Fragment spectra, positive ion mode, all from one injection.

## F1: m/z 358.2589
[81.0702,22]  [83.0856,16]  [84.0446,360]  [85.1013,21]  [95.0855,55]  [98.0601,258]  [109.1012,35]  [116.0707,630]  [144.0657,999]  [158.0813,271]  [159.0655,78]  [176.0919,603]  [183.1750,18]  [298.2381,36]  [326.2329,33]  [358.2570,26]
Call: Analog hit: aminoadipic-acid-C12:0 | CCCCCCCCCCCC(=O)NC(CCCC(=O)O)C(=O)O | [M+H]+ | delta +14.0157 | +CH2. Ion C19H36NO5+, neutral C19H35NO5. Most simply one more CH2 (methylated form or homolog), position undetermined. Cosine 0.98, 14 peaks. It comes off at 10.6 min.
Peaks:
  81.0702 C6H9+
  83.0856 C6H11+
  84.0446 C4H6NO+
  85.1013 C6H13+
  95.0855 C7H11+
  98.0601 C5H8NO+
  109.1012 C8H13+
  116.0707 C5H10NO2+
  144.0657 C6H10NO3+
  158.0813 C7H12NO3+
  159.0655 C7H11O4+
  176.0919 C7H14NO4+
  183.1750 C12H23O+
  298.2381 C17H32NO3+
  326.2329 C18H32NO4+
  358.2570 precursor

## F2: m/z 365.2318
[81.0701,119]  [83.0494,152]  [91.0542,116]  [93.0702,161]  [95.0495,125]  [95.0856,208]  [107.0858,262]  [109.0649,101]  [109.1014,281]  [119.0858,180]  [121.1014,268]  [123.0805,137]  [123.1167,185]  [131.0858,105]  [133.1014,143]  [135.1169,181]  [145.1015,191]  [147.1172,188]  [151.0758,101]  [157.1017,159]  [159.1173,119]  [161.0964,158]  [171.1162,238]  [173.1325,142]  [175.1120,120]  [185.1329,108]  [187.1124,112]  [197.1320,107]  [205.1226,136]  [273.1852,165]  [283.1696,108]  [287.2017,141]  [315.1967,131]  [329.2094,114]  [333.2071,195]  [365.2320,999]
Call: The ion is C21H33O5+. It comes off at 10.6 min.
Peaks:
  81.0701 C6H9+
  83.0494 C5H7O+
  91.0542 C7H7+
  93.0702 C7H9+
  95.0495 C6H7O+
  95.0856 C7H11+
  107.0858 C8H11+
  109.0649 C7H9O+
  109.1014 C8H13+
  119.0858 C9H11+
  121.1014 C9H13+
  123.0805 C8H11O+
  123.1167 C9H15+
  131.0858 C10H11+
  133.1014 C10H13+
  135.1169 C10H15+
  145.1015 C11H13+
  147.1172 C11H15+
  151.0758 C9H11O2+
  157.1017 C12H13+
  159.1173 C12H15+
  161.0964 C11H13O+
  171.1162 C13H15+
  173.1325 C13H17+
  175.1120 C12H15O+
  185.1329 C14H17+
  187.1124 C13H15O+
  197.1320 C15H17+
  205.1226 C13H17O2+
  273.1852 C18H25O2+
  283.1696 C19H23O2+
  287.2017 C19H27O2+
  315.1967 C20H27O3+
  333.2071 C20H29O4+
  365.2320 precursor

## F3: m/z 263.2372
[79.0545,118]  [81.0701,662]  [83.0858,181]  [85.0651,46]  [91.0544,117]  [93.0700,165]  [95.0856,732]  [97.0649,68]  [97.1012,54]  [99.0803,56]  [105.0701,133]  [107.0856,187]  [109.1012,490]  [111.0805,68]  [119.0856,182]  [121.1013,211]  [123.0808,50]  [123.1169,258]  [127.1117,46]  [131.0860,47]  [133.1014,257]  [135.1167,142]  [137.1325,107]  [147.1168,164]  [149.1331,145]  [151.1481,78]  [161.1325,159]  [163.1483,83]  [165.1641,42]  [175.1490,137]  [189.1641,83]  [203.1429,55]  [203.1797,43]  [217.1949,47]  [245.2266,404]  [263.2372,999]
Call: The ion is C18H31O+. It comes off at 10.6 min.
Peaks:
  79.0545 C6H7+
  81.0701 C6H9+
  83.0858 C6H11+
  85.0651 C5H9O+
  91.0544 C7H7+
  93.0700 C7H9+
  95.0856 C7H11+
  97.0649 C6H9O+
  97.1012 C7H13+
  99.0803 C6H11O+
  105.0701 C8H9+
  107.0856 C8H11+
  109.1012 C8H13+
  111.0805 C7H11O+
  119.0856 C9H11+
  121.1013 C9H13+
  123.0808 C8H11O+
  123.1169 C9H15+
  127.1117 C8H15O+
  131.0860 C10H11+
  133.1014 C10H13+
  135.1167 C10H15+
  137.1325 C10H17+
  147.1168 C11H15+
  149.1331 C11H17+
  151.1481 C11H19+
  161.1325 C12H17+
  163.1483 C12H19+
  165.1641 C12H21+
  175.1490 C13H19+
  189.1641 C14H21+
  203.1797 C15H23+
  217.1949 C16H25+
  245.2266 C18H29+
  263.2372 precursor

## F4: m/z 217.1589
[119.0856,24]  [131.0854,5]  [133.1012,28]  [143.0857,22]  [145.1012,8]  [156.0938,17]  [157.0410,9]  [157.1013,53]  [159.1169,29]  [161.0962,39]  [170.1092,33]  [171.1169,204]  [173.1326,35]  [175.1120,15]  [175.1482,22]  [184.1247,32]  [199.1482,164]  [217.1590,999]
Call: The ion is C15H21O+. It comes off at 10.7 min.
Peaks:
  119.0856 C9H11+
  133.1012 C10H13+
  143.0857 C11H11+
  157.1013 C12H13+
  159.1169 C12H15+
  161.0962 C11H13O+
  170.1092 C13H14+•
  171.1169 C13H15+
  173.1326 C13H17+
  175.1120 C12H15O+
  175.1482 C13H19+
  184.1247 C14H16+•
  199.1482 C15H19+
  217.1590 precursor

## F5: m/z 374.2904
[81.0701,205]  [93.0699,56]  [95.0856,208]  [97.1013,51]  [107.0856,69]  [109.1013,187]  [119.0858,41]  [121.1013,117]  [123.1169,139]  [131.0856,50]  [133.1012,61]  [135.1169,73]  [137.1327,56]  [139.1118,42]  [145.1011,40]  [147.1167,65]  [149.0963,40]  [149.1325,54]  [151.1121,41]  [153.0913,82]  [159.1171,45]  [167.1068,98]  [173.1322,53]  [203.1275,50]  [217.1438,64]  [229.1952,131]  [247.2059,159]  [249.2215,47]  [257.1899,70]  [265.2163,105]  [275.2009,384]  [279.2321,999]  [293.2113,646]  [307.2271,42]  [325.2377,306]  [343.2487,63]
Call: C20H40NO5+; most likely C20H36O5 as [M+NH4]+. No structure assigned. It comes off at 10.7 min.
Peaks:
  81.0701 C6H9+
  93.0699 C7H9+
  95.0856 C7H11+
  97.1013 C7H13+
  107.0856 C8H11+
  109.1013 C8H13+
  119.0858 C9H11+
  121.1013 C9H13+
  123.1169 C9H15+
  131.0856 C10H11+
  133.1012 C10H13+
  135.1169 C10H15+
  137.1327 C10H17+
  139.1118 C9H15O+
  145.1011 C11H13+
  147.1167 C11H15+
  149.0963 C10H13O+
  149.1325 C11H17+
  151.1121 C10H15O+
  153.0913 C9H13O2+
  159.1171 C12H15+
  167.1068 C10H15O2+
  173.1322 C13H17+
  203.1275 C10H19O4+
  217.1438 C11H21O4+
  229.1952 C17H25+
  247.2059 C17H27O+
  249.2215 C17H29O+
  257.1899 C18H25O+
  265.2163 C17H29O2+
  275.2009 C18H27O2+
  279.2321 C18H31O2+
  293.2113 C18H29O3+
  307.2271 C19H31O3+
  325.2377 C19H33O4+
  343.2487 C19H35O5+

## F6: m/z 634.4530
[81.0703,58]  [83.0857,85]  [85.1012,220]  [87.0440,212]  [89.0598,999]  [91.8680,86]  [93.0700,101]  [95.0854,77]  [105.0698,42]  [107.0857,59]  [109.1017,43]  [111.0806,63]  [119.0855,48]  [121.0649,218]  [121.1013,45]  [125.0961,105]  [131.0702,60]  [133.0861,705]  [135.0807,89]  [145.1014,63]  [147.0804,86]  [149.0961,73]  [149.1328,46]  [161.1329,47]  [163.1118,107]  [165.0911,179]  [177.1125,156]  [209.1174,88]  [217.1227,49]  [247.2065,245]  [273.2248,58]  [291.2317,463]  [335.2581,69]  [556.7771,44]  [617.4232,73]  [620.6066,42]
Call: Level 3: C33H60O10 | [M+NH4]+ | Nonoxynol-9 or isomer | CCCCCCCCCc1ccc(OCCOCCOCCOCCOCCOCCOCCOCCOCCO)cc1. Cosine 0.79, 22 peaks. It comes off at 10.7 min.
Peaks:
  85.1012 C6H13+
  87.0440 C4H7O2+
  89.0598 C4H9O2+
  93.0700 C7H9+
  119.0855 C9H11+
  121.0649 C8H9O+
  131.0702 C6H11O3+
  133.0861 C6H13O3+
  135.0807 C9H11O+
  147.0804 C10H11O+
  149.0961 C10H13O+
  163.1118 C11H15O+
  165.0911 C10H13O2+
  177.1125 C8H17O4+
  209.1174 C12H17O3+
  247.2065 C17H27O+
  291.2317 C19H31O2+
  335.2581 C21H35O3+

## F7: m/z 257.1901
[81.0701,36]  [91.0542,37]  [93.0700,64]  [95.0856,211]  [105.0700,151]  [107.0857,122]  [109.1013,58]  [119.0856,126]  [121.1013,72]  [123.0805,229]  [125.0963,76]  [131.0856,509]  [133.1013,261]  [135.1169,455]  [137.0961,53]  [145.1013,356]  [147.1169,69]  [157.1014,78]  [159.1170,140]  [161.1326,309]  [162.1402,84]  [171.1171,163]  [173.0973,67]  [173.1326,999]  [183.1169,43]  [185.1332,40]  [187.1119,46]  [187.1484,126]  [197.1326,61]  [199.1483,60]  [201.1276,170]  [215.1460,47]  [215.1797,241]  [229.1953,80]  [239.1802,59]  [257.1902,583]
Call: The ion is C18H25O+. It comes off at 10.7 min.
Peaks:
  93.0700 C7H9+
  95.0856 C7H11+
  105.0700 C8H9+
  107.0857 C8H11+
  109.1013 C8H13+
  119.0856 C9H11+
  121.1013 C9H13+
  123.0805 C8H11O+
  125.0963 C8H13O+
  131.0856 C10H11+
  133.1013 C10H13+
  135.1169 C10H15+
  137.0961 C9H13O+
  145.1013 C11H13+
  147.1169 C11H15+
  157.1014 C12H13+
  159.1170 C12H15+
  161.1326 C12H17+
  171.1171 C13H15+
  173.1326 C13H17+
  183.1169 C14H15+
  187.1119 C13H15O+
  187.1484 C14H19+
  197.1326 C15H17+
  199.1483 C15H19+
  201.1276 C14H17O+
  215.1797 C16H23+
  229.1953 C17H25+
  239.1802 C18H23+
  257.1902 precursor

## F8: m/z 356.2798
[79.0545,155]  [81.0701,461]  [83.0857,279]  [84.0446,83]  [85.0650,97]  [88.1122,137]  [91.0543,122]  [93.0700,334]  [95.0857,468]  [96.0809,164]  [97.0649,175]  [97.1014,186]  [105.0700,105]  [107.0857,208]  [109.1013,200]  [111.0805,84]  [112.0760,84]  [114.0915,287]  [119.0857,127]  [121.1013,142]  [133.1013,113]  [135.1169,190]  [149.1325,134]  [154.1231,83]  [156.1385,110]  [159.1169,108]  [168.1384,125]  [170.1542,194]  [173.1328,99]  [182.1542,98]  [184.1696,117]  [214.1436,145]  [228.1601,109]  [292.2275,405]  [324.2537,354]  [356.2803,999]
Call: The ion is C20H38NO4+. It comes off at 10.8 min.
Peaks:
  79.0545 C6H7+
  81.0701 C6H9+
  83.0857 C6H11+
  84.0446 C4H6NO+
  85.0650 C5H9O+
  88.1122 C5H14N+
  91.0543 C7H7+
  93.0700 C7H9+
  95.0857 C7H11+
  96.0809 C6H10N+
  97.0649 C6H9O+
  97.1014 C7H13+
  105.0700 C8H9+
  107.0857 C8H11+
  109.1013 C8H13+
  111.0805 C7H11O+
  112.0760 C6H10NO+
  114.0915 C6H12NO+
  119.0857 C9H11+
  121.1013 C9H13+
  133.1013 C10H13+
  135.1169 C10H15+
  149.1325 C11H17+
  154.1231 C9H16NO+
  156.1385 C9H18NO+
  159.1169 C12H15+
  168.1384 C10H18NO+
  170.1542 C10H20NO+
  173.1328 C13H17+
  182.1542 C11H20NO+
  184.1696 C11H22NO+
  214.1436 C11H20NO3+
  228.1601 C12H22NO3+
  292.2275 C18H30NO2+
  324.2537 C19H34NO3+
  356.2803 precursor

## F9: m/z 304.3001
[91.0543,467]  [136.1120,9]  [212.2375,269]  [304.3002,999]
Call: The ion is C21H38N+. It comes off at 10.8 min.
Peaks:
  91.0543 C7H7+
  212.2375 C14H30N+
  304.3002 precursor

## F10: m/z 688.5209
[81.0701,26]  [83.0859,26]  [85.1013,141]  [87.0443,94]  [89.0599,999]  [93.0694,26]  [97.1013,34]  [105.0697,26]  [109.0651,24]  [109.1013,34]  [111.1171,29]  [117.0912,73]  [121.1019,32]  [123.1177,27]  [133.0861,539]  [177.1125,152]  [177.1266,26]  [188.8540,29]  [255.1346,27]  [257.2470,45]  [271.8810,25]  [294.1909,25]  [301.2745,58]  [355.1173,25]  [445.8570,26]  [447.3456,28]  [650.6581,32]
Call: C34H74NO12+; most likely C34H70O12 as [M+NH4]+. No structure assigned. Likely class: Organooxygen compounds. It comes off at 10.8 min.
Peaks:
  85.1013 C6H13+
  87.0443 C4H7O2+
  89.0599 C4H9O2+
  117.0912 C6H13O2+
  133.0861 C6H13O3+
  177.1125 C8H17O4+
  257.2470 C16H33O2+
  301.2745 C18H37O3+
Candidates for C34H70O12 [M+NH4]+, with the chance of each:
  CCCCCCCCCCCCOCCOCCOCCOCCOCCOCCOCCOCCOCCOCCOCCO (0.46)
  CCCCCCCCCCOCC(C)OCC(C)OCCOCCOCCOCCOCCOCCOCCOCCOCCO (in silico) (0.06)
  none of these (0.48)

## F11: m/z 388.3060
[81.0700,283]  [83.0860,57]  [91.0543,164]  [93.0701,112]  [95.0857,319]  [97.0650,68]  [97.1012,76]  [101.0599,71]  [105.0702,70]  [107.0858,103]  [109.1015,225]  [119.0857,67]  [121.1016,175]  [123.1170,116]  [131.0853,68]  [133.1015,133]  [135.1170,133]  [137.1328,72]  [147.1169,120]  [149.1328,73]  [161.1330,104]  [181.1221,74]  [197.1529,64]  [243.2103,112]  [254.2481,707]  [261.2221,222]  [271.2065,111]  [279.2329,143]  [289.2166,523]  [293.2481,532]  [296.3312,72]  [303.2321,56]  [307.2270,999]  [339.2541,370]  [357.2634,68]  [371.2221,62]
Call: The ion is C21H42NO5+. It comes off at 10.8 min.
Peaks:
  81.0700 C6H9+
  83.0860 C6H11+
  91.0543 C7H7+
  93.0701 C7H9+
  95.0857 C7H11+
  97.0650 C6H9O+
  97.1012 C7H13+
  101.0599 C5H9O2+
  105.0702 C8H9+
  107.0858 C8H11+
  109.1015 C8H13+
  119.0857 C9H11+
  121.1016 C9H13+
  123.1170 C9H15+
  131.0853 C10H11+
  133.1015 C10H13+
  135.1170 C10H15+
  137.1328 C10H17+
  147.1169 C11H15+
  149.1328 C11H17+
  161.1330 C12H17+
  181.1221 C11H17O2+
  197.1529 C12H21O2+
  243.2103 C18H27+
  254.2481 C16H32NO+
  261.2221 C18H29O+
  271.2065 C19H27O+
  279.2329 C18H31O2+
  289.2166 C19H29O2+
  293.2481 C19H33O2+
  303.2321 C20H31O2+
  307.2270 C19H31O3+
  339.2541 C20H35O4+
  357.2634 C20H37O5+

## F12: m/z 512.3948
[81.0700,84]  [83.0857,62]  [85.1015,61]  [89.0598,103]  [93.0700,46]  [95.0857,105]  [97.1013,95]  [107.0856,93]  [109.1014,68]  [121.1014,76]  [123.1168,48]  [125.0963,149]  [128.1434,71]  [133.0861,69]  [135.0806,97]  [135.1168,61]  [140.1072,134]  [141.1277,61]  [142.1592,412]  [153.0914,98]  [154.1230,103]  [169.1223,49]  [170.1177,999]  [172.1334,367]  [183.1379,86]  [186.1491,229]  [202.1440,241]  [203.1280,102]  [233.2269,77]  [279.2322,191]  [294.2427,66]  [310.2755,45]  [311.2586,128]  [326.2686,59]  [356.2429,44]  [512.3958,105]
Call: The ion is C29H54NO6+. It comes off at 10.9 min.
Peaks:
  81.0700 C6H9+
  83.0857 C6H11+
  85.1015 C6H13+
  93.0700 C7H9+
  95.0857 C7H11+
  97.1013 C7H13+
  107.0856 C8H11+
  109.1014 C8H13+
  121.1014 C9H13+
  123.1168 C9H15+
  125.0963 C8H13O+
  128.1434 C8H18N+
  135.0806 C9H11O+
  135.1168 C10H15+
  140.1072 C8H14NO+
  141.1277 C9H17O+
  142.1592 C9H20N+
  153.0914 C9H13O2+
  154.1230 C9H16NO+
  169.1223 C10H17O2+
  170.1177 C9H16NO2+
  172.1334 C9H18NO2+
  183.1379 C11H19O2+
  186.1491 C10H20NO2+
  202.1440 C10H20NO3+
  203.1280 C10H19O4+
  233.2269 C17H29+
  279.2322 C18H31O2+
  294.2427 C18H32NO2+
  310.2755 C19H36NO2+
  311.2586 C19H35O3+
  326.2686 C19H36NO3+
  356.2429 C19H34NO5+
  512.3958 precursor

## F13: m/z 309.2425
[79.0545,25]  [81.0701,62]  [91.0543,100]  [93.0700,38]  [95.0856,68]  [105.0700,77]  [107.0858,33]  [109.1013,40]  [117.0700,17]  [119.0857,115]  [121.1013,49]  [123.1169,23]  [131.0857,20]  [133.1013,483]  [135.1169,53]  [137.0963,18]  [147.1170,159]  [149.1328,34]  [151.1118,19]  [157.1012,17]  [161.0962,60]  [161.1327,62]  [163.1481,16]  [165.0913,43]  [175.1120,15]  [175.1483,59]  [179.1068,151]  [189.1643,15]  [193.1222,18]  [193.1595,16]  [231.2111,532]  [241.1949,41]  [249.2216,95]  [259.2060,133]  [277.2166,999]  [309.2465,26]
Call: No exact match. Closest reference: Methyl jasmonate, CCC=CCC1C(=O)CCC1CC(=O)OC ([M+H]+ 225.1485), shifted by +84.0939 (+C6H12). That gives C19H32O3 ([M+H]+). The link is tentative. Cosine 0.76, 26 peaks. It comes off at 10.9 min.
Peaks:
  79.0545 C6H7+
  81.0701 C6H9+
  91.0543 C7H7+
  93.0700 C7H9+
  95.0856 C7H11+
  105.0700 C8H9+
  107.0858 C8H11+
  109.1013 C8H13+
  119.0857 C9H11+
  121.1013 C9H13+
  123.1169 C9H15+
  131.0857 C10H11+
  133.1013 C10H13+
  147.1170 C11H15+
  149.1328 C11H17+
  151.1118 C10H15O+
  161.1327 C12H17+
  163.1481 C12H19+
  165.0913 C10H13O2+
  175.1483 C13H19+
  189.1643 C14H21+
  193.1222 C12H17O2+
  193.1595 C13H21O+
  231.2111 C17H27+
  249.2216 C17H29O+
  259.2060 C18H27O+
  277.2166 C18H29O2+

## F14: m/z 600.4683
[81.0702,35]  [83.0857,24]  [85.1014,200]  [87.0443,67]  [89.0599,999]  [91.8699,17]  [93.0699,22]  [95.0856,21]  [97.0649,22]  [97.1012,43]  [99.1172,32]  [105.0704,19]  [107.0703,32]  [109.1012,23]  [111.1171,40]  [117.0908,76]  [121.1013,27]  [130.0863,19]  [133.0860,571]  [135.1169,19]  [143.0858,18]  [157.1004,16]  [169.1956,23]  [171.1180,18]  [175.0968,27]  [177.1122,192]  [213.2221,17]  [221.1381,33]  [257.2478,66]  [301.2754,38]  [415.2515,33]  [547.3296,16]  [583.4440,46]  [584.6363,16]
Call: C30H66NO10+; most likely C30H62O10 as [M+NH4]+. No structure assigned. Likely class: Organooxygen compounds. It comes off at 10.9 min.
Peaks:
  85.1014 C6H13+
  87.0443 C4H7O2+
  89.0599 C4H9O2+
  97.1012 C7H13+
  117.0908 C6H13O2+
  133.0860 C6H13O3+
  177.1122 C8H17O4+
  257.2478 C16H33O2+
  583.4440 C30H63O10+
Candidates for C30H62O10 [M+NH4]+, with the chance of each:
  CCCCCCCCCCOCC(C)OCC(C)OCCOCCOCCOCCOCCOCCOCCO (0.51)
  Polidocanol, CCCCCCCCCCCCOCCOCCOCCOCCOCCOCCOCCOCCOCCO (0.03)
  none of these (0.46)

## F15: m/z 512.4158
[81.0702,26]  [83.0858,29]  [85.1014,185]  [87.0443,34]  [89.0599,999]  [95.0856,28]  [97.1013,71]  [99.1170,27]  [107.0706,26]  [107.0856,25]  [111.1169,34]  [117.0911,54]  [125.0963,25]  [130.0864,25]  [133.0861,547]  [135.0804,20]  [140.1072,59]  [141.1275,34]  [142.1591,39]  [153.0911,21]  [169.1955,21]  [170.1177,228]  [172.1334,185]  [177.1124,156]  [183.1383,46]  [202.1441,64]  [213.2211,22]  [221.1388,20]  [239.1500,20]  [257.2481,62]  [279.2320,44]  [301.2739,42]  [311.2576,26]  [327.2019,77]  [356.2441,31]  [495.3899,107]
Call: The ion is C26H58NO8+. Likely class: Organooxygen compounds. It comes off at 10.9 min.
Peaks:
  85.1014 C6H13+
  89.0599 C4H9O2+
  97.1013 C7H13+
  117.0911 C6H13O2+
  133.0861 C6H13O3+
  170.1177 C9H16NO2+
  172.1334 C9H18NO2+
  177.1124 C8H17O4+
  183.1383 C11H19O2+
  202.1441 C10H20NO3+
  257.2481 C16H33O2+
  279.2320 C18H31O2+
  327.2019 C14H31O8+
  495.3899 C26H55O8+

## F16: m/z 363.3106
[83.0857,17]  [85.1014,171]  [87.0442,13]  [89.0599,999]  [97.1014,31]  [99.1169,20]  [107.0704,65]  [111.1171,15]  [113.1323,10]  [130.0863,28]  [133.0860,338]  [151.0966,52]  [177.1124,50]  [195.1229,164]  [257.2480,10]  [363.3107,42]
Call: The ion is C20H43O5+. It comes off at 10.9 min.
Peaks:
  85.1014 C6H13+
  107.0704 C4H11O3+
  151.0966 C6H15O4+
  195.1229 C8H19O5+
  363.3107 precursor

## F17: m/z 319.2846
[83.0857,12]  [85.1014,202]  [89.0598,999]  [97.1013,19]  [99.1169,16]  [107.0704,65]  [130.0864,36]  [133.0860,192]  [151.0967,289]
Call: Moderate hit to Triethylene Glycol Monododecyl Ether, CCCCCCCCCCCCOCCOCCOCCO; C18H38O4 as [M+H]+. The formula is firmer than the structure. Chain, branch and double-bond positions are not determined. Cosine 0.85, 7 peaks. It comes off at 10.9 min.
Peaks:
  85.1014 C6H13+
  97.1013 C7H13+
  99.1169 C7H15+
  107.0704 C4H11O3+
  151.0967 C6H15O4+

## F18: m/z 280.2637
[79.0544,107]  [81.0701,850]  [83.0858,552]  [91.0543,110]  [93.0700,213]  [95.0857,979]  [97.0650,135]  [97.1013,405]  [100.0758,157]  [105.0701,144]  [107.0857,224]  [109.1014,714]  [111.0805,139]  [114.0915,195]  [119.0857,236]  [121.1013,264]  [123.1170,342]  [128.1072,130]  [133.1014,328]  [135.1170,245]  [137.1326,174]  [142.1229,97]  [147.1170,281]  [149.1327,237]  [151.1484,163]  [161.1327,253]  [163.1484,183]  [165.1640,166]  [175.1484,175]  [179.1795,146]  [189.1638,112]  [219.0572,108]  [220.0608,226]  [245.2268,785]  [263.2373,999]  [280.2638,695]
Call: The ion is C18H34NO+. It comes off at 10.9 min.
Peaks:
  79.0544 C6H7+
  81.0701 C6H9+
  83.0858 C6H11+
  91.0543 C7H7+
  93.0700 C7H9+
  95.0857 C7H11+
  97.0650 C6H9O+
  97.1013 C7H13+
  100.0758 C5H10NO+
  105.0701 C8H9+
  107.0857 C8H11+
  109.1014 C8H13+
  111.0805 C7H11O+
  114.0915 C6H12NO+
  119.0857 C9H11+
  121.1013 C9H13+
  123.1170 C9H15+
  128.1072 C7H14NO+
  133.1014 C10H13+
  135.1170 C10H15+
  137.1326 C10H17+
  142.1229 C8H16NO+
  147.1170 C11H15+
  149.1327 C11H17+
  151.1484 C11H19+
  163.1484 C12H19+
  165.1640 C12H21+
  179.1795 C13H23+
  245.2268 C18H29+
  263.2373 C18H31O+
  280.2638 precursor

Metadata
Source given for the study: environmental samples
Mass spectrometer: Q Exactive
Material: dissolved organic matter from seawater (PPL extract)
Extract: solid phase extraction (PPL), methanol
Method: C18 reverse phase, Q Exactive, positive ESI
Project: Lab ETNP 2017 and 2018
Tags: DOM, marine metabolomes
Accession: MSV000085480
